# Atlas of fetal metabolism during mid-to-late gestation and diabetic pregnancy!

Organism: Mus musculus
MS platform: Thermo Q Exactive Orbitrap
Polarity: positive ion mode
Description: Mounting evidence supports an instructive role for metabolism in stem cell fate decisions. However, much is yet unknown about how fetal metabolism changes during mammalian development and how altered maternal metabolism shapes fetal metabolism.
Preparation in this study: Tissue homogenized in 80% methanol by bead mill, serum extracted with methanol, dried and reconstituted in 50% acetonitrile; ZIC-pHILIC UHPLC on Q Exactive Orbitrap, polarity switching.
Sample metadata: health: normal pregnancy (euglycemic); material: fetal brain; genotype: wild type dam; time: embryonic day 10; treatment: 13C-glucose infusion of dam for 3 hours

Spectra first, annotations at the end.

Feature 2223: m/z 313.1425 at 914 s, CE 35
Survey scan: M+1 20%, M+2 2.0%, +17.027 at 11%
strong (>30%): 91.0547 [C7H7+] 149.0233 [C8H5O3+]
medium (5-30%): 176.0262
weak (<5%): 193.1348
Feature 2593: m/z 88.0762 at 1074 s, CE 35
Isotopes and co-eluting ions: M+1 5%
strong (>30%): 88.0762 [C4H10NO+ precursor]
medium (5-30%): 70.0658 [C4H8N+]
weak (<5%): 80.0543 63.9161
Feature 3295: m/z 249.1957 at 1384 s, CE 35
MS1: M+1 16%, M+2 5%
strong (>30%): 249.1961 [C15H25N2O+ precursor] 222.1852 [C14H24NO+] 221.2017 [C14H25N2+]
medium (5-30%): 165.1026 [C9H13N2O+] 204.1752 [C14H22N+] 179.1181 [C10H15N2O+] 137.1080 [C8H13N2+] 151.1230 [C9H15N2+] 120.0809 [C8H10N+] 161.0961 [C11H13O+]
Feature 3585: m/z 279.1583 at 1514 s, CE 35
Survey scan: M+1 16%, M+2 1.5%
strong (>30%): 149.0234 [C8H5O3+]
weak (<5%): 57.0709 [C4H9+] 195.0801

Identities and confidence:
2223 (313.1425): Composition C19H21O4+; not identified further. Class: Benzene and substituted derivatives.
2593 (88.0762): Composition C4H10NO+; not identified further. Estimated probability 1.00.
Ranked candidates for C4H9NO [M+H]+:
  2-(1-Aziridinyl)ethanol, OCCN1CC1 (6%)
  2-aminobut-3-en-2-ol, C=CC(C)(N)O (3%)
  (1-methylaziridin-2-yl)methanol, CN1CC1CO (3%)
  none of these (88%)
3295 (249.1957): Composition C15H25N2O+; not identified further.
3585 (279.1583): Ion C16H23O4+, likely [M+H]+ of C16H22O4; structure open. Class: Benzene and substituted derivatives. Estimated probability 0.70.
Ranked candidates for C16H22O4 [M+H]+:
  Dibutyl phthalate, CCCCOC(=O)c1ccccc1C(=O)OCCCC (30%)
  Diisobutyl phthalate, CC(C)COC(=O)c1ccccc1C(=O)OCC(C)C (7%)
  MEHP, CCCCC(CC)COC(=O)c1ccccc1C(=O)O (3%)
  none of these (60%)
